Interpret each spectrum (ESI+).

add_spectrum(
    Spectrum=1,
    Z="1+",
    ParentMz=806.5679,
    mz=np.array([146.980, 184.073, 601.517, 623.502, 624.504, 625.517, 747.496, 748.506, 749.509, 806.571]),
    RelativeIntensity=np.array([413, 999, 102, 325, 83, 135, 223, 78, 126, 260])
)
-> Likely formula C46H80NO8P ([M+H]+, ion C46H81NO8P+). Likely class: Glycerophospholipids. (p = 0.91). Eluted at 10.9 min.
Assigned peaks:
- m/z 806.571 precursor
- m/z 749.509 C43H74O8P+
- m/z 625.517 C41H69O4+
- m/z 623.502 C41H67O4+
- m/z 601.517 C39H69O4+

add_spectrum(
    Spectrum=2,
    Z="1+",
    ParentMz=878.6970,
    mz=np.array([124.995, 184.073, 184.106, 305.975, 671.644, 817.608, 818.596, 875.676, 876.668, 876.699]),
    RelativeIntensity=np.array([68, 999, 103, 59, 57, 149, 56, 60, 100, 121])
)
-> Level 3: PC O-44:5 | C52H96NO7P | [M+H]+. Eluted at 11.0 min.

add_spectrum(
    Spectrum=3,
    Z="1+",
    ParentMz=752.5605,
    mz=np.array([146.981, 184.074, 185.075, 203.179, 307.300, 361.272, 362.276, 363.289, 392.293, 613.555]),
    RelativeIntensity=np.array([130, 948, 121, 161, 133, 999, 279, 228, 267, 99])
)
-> The ion is C43H79NO7P+. Likely class: Glycerophospholipids. (p = 0.99). Eluted at 11.1 min.
Assigned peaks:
- m/z 613.555 C41H73O3+
- m/z 392.293 C27H38NO+
- m/z 363.289 C23H39O3+
- m/z 361.272 C23H37O3+
- m/z 203.179 C15H23+

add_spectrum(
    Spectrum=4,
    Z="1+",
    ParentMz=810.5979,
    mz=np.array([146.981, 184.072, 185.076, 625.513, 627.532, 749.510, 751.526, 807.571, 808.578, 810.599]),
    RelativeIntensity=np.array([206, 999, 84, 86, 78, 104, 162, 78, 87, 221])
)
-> The ion is C44H86NNaO8P+. (p = 0.95). Eluted at 11.4 min.
Assigned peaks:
- m/z 810.599 precursor
- m/z 146.981 C2H5NaO4P+

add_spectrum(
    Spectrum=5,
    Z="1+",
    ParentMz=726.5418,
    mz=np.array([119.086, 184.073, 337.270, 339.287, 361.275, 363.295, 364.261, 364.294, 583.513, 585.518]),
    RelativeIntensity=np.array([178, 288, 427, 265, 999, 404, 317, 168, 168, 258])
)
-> The ion is C41H77NO7P+. (p = 0.98). Eluted at 11.4 min.
Assigned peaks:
- m/z 585.518 C39H69O3+
- m/z 364.261 C25H34NO+
- m/z 361.275 C26H35N+•
- m/z 339.287 C21H39O3+
- m/z 119.086 C9H11+

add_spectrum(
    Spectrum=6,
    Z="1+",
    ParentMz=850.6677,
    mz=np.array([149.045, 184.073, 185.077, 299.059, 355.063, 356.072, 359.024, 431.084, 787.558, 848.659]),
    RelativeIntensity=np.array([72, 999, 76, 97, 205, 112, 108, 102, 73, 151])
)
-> Level 3: PC O-42:5 | C50H92NO7P | [M+H]+. Eluted at 11.4 min.

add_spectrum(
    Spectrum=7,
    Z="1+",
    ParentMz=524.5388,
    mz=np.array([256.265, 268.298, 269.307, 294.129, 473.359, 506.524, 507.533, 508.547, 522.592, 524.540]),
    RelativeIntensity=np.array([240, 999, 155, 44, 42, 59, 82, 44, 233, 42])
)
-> Likely formula C34H69NO2 ([M+H]+, ion C34H70NO2+). (p = 0.97). Eluted at 11.5 min.
Assigned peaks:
- m/z 524.540 precursor
- m/z 268.298 C18H38N+
Candidates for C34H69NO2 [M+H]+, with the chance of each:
- N-[(2S,3R)-3-hydroxyoctadecan-2-yl]hexadecanamide, CCCCCCCCCCCCCCCC(=O)NC(C)C(O)CCCCCCCCCCCCCCC 0.30
- none of these 0.70

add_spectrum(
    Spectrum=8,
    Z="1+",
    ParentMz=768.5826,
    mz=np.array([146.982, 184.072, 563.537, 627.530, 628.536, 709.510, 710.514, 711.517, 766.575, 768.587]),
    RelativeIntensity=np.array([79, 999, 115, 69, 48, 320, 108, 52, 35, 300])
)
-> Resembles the [M+Na]+ spectrum of PC 36:1 (m/z 810.5983); the precursor differs by -C2H2O. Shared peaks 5, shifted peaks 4. Formula C42H84NO7P, [M+Na]+. The link is tentative. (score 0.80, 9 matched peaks). Eluted at 11.7 min.
Assigned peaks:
- m/z 768.587 precursor
- m/z 709.510 C39H75NaO7P+
- m/z 628.536 C35H76NNaO4P+
- m/z 146.982 C2H5NaO4P+

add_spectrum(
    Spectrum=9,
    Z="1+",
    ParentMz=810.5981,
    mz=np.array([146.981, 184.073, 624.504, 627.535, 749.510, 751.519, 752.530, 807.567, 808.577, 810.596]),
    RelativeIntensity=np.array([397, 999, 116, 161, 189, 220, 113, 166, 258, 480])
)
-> The ion is C44H86NNaO8P+. Likely class: Glycerophospholipids. (p = 0.95). Eluted at 11.9 min.
Assigned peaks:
- m/z 810.596 precursor
- m/z 751.519 C41H77NaO8P+
- m/z 624.504 C35H72NNaO4P+
- m/z 146.981 C2H5NaO4P+

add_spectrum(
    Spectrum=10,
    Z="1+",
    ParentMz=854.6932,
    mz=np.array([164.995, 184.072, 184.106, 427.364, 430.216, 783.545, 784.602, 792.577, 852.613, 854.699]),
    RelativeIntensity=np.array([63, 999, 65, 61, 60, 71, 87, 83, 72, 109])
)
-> Level 3: PC O-42:3 | C50H96NO7P | [M+H]+. Sum composition; the individual chains are not resolved. Eluted at 12.0 min.
Assigned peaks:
- m/z 854.699 precursor
- m/z 164.995 C4H6O5P+

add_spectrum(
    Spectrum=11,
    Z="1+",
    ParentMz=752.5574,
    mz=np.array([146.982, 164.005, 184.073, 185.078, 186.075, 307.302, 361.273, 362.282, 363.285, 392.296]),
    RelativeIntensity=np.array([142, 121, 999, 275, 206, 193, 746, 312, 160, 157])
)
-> The ion is C43H79NO7P+. (p = 0.93). Eluted at 12.1 min.
Assigned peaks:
- m/z 362.282 C26H36N+
- m/z 361.273 C23H37O3+

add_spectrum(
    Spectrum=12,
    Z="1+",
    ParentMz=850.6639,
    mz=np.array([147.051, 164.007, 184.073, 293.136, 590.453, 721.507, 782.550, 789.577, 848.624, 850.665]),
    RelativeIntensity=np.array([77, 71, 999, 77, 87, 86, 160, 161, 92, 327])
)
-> [M+H]+ of PC O-42:5, C50H92NO7P (rule-based lipid annotation). Sum composition; the individual chains are not resolved. Eluted at 12.1 min.
Assigned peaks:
- m/z 850.665 precursor
- m/z 590.453 C32H65NO6P+

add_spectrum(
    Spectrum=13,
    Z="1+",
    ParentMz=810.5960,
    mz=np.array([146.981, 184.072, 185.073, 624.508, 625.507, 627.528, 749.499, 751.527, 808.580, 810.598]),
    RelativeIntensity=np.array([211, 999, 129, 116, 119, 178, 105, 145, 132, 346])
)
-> The ion is C44H86NNaO8P+. Likely class: Glycerophospholipids. (p = 0.95). Eluted at 12.4 min.
Assigned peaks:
- m/z 810.598 precursor
- m/z 627.528 C39H72NaO4+
- m/z 146.981 C2H5NaO4P+

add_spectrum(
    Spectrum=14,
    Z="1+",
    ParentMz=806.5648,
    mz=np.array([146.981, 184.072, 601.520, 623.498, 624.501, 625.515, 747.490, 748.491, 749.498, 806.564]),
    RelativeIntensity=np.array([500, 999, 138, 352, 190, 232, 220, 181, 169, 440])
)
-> Likely formula C46H80NO8P ([M+H]+, ion C46H81NO8P+). Likely class: Glycerophospholipids. (p = 0.90). Eluted at 12.4 min.
Assigned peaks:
- m/z 806.564 precursor
- m/z 749.498 C42H72NO8P+•
- m/z 747.490 C43H72O8P+
- m/z 601.520 C42H67NO+•

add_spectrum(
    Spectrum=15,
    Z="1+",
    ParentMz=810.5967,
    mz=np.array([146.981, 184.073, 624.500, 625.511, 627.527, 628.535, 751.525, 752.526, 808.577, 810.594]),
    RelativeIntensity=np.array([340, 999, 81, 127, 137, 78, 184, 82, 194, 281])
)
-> The ion is C44H86NNaO8P+. Likely class: Glycerophospholipids. (p = 0.95). Eluted at 12.5 min.
Assigned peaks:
- m/z 810.594 precursor
- m/z 751.525 C41H77NaO8P+
- m/z 628.535 C35H76NNaO4P+
- m/z 627.527 C39H72NaO4+
- m/z 146.981 C2H5NaO4P+

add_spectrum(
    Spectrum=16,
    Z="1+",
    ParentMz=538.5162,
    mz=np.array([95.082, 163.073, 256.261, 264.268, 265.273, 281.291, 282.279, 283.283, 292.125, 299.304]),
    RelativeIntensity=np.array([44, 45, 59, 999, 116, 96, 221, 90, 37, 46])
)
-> Fragments are those of a ceramide. Mass fits Cer 18:1;O2/16:0, C34H67NO3, as [M+H]+. Eluted at 12.5 min.
Assigned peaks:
- m/z 282.279 C18H36NO+
- m/z 264.268 C18H34N+
- m/z 256.261 C16H34NO+

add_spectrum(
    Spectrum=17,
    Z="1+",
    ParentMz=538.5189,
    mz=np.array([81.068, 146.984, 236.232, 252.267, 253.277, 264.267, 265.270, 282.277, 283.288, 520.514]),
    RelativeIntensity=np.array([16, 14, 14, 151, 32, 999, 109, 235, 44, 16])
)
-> Cer 18:1;O2/16:0, C34H67NO3, [M+H]+; ceramide by its class-specific fragments. Double-bond positions are not determined. Eluted at 12.5 min.
Assigned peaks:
- m/z 282.277 C18H36NO+
- m/z 264.267 C18H34N+
- m/z 252.267 C17H34N+

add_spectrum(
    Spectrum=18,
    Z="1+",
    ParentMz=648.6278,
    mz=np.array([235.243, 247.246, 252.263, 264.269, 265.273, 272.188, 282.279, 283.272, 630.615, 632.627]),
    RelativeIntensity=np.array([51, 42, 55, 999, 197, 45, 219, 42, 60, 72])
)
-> Lipid: Cer 18:1;O2/24:1 (C42H81NO3, [M+H]+). Double-bond positions are not determined. Eluted at 12.6 min.
Assigned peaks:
- m/z 630.615 C42H80NO2+
- m/z 282.279 C18H36NO+

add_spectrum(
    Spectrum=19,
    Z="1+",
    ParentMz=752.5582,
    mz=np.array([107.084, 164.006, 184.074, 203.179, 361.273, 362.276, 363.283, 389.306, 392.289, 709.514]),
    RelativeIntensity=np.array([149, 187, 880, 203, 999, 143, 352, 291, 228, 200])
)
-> The ion is C43H79NO7P+. Likely class: Glycerophospholipids. (p = 0.99). Eluted at 12.6 min.
Assigned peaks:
- m/z 709.514 C41H74O7P+
- m/z 392.289 C24H40O4+•
- m/z 389.306 C28H39N+•
- m/z 361.273 C23H37O3+
- m/z 203.179 C15H23+

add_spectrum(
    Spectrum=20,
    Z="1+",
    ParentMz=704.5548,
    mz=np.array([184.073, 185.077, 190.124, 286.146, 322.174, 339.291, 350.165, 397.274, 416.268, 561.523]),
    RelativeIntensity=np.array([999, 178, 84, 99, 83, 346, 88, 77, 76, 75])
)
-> Lipid: PC O-31:1 (C39H78NO7P, [M+H]+). Sum composition; the individual chains are not resolved. Eluted at 12.8 min.
Assigned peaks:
- m/z 561.523 C37H69O3+
- m/z 339.291 C24H37N+•

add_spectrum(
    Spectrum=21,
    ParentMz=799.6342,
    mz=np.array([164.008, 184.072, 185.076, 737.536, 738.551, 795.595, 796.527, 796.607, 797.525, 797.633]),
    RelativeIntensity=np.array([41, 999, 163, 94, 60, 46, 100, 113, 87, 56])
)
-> No confident match or formula. Eluted at 12.9 min.

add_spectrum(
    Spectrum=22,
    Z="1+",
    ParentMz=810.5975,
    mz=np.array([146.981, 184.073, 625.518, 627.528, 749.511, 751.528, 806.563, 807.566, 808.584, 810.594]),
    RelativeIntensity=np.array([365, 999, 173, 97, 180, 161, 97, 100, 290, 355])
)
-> The ion is C44H86NNaO8P+. Likely class: Glycerophospholipids. (p = 0.95). Eluted at 13.0 min.
Assigned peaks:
- m/z 810.594 precursor
- m/z 627.528 C39H72NaO4+
- m/z 625.518 C41H69O4+
- m/z 146.981 C2H5NaO4P+

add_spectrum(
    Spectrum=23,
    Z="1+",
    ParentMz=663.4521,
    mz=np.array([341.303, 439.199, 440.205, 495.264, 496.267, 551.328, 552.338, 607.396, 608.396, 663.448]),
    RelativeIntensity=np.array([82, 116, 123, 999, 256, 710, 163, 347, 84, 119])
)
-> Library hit: Tris(2,4-di-tert-butylphenyl)phosphate; C42H63O4P; [M+H]+; CC(C)(C)c1ccc(OP(=O)(Oc2ccc(C(C)(C)C)cc2C(C)(C)C)Oc2ccc(C(C)(C)C)cc2C(C)(C)C)c(C(C)(C)C)c1. (Organic acids and derivatives / Organic phosphoric acids and derivatives). Eluted at 13.0 min.
Assigned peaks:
- m/z 663.448 precursor
- m/z 551.328 C34H48O4P+
- m/z 495.264 C30H40O4P+
- m/z 439.199 C26H32O4P+

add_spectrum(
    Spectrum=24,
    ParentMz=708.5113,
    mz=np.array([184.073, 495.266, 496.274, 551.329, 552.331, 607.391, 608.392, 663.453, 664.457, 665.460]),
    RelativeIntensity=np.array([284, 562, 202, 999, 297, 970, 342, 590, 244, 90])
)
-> No annotation. Eluted at 13.1 min.

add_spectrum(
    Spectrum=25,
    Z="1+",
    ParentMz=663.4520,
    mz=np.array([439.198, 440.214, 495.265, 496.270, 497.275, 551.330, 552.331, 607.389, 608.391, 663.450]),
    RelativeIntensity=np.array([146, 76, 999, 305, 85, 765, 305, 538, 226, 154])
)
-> Level 2: Tris(2,4-di-tert-butylphenyl)phosphate | C42H63O4P | [M+H]+ | CC(C)(C)c1ccc(OP(=O)(Oc2ccc(C(C)(C)C)cc2C(C)(C)C)Oc2ccc(C(C)(C)C)cc2C(C)(C)C)c(C(C)(C)C)c1. (Organic phosphoric acids and derivatives) Co-elutes with scan 24, which gives this ion as a fragment: possibly formed in the source. Eluted at 13.1 min.
Assigned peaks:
- m/z 663.450 precursor
- m/z 607.389 C38H56O4P+
- m/z 495.265 C30H40O4P+

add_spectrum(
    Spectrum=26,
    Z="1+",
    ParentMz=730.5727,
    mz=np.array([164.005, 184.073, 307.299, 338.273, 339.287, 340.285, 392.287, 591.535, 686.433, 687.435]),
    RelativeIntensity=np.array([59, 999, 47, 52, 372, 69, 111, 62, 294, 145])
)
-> The ion is C41H81NO7P+. Likely class: Glycerophospholipids. (p = 1.00). Eluted at 13.1 min.
Assigned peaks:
- m/z 339.287 C21H39O3+
- m/z 307.299 C21H39O+

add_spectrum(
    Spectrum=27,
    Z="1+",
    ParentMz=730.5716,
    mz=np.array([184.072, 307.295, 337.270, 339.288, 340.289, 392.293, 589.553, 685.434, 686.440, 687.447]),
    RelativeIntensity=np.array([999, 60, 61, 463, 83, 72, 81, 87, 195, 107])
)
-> The ion is C41H81NO7P+. (p = 1.00). Eluted at 13.1 min.
Assigned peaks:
- m/z 589.553 C39H73O3+
- m/z 392.293 C27H38NO+
- m/z 339.288 C21H39O3+

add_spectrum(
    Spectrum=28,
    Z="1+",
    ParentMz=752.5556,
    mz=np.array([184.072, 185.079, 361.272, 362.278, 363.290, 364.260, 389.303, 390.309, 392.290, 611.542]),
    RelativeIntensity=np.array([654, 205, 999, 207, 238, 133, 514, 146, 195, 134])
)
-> The ion is C43H79NO7P+. (p = 0.99). Eluted at 13.1 min.
Assigned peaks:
- m/z 392.290 C20H43NO4P+
- m/z 389.303 C25H41O3+
- m/z 361.272 C23H37O3+

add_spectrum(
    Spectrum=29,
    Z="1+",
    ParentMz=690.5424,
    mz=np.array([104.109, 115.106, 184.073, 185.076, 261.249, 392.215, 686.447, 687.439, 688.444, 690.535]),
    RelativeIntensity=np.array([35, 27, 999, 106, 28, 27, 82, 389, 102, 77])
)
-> Lipid: PC O-30:1 (C38H76NO7P, [M+H]+). Eluted at 13.2 min.

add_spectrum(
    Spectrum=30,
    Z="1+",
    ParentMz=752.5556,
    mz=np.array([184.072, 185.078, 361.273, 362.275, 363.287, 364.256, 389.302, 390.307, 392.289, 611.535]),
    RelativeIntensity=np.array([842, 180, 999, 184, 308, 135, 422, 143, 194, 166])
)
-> The ion is C43H79NO7P+. (p = 0.99). Eluted at 13.2 min.
Assigned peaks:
- m/z 611.535 C41H71O3+
- m/z 392.289 C20H43NO4P+
- m/z 389.302 C25H41O3+
- m/z 363.287 C23H39O3+
- m/z 361.273 C23H37O3+

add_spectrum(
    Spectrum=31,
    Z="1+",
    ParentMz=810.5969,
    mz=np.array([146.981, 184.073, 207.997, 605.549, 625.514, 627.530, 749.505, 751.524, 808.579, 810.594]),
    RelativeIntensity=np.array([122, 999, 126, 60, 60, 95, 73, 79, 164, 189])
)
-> The ion is C44H86NNaO8P+. Likely class: Glycerophospholipids. (p = 0.95). Eluted at 13.2 min.
Assigned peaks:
- m/z 810.594 precursor
- m/z 751.524 C41H77NaO8P+
- m/z 207.997 C3H8NNaO6P+
- m/z 146.981 C2H5NaO4P+

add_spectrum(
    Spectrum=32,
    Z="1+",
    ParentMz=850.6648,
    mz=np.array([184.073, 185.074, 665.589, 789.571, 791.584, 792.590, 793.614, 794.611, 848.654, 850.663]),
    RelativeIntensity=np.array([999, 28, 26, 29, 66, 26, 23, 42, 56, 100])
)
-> Lipid: PC O-42:5 (C50H92NO7P, [M+H]+). Eluted at 13.3 min.

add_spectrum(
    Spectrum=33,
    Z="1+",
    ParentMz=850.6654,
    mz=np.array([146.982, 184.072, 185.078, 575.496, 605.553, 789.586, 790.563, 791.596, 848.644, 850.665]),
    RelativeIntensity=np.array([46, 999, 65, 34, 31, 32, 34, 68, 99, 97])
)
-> Likely formula C50H92NO7P ([M+H]+, ion C50H93NO7P+). (p = 0.93). Eluted at 13.3 min.

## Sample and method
Source: Homo sapiens
MS platform: maXis
Preparation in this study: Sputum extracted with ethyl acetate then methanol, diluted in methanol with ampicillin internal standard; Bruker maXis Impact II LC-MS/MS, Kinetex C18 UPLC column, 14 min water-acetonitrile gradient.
Study design: Longitudinal sputum samples from six adults with cystic fibrosis were collected over about a year through stable periods, exacerbations and antibiotic treatment. The study examines how the microbiome and metabolome change over time and across disease states.
Run details: method: Bruker maXis Impact II, C18 reversed-phase LC-MS/MS; extract: ethyl acetate and methanol; clinical group: cystic fibrosis; material: sputum
Project: Longitudinal CF Sputum Samples
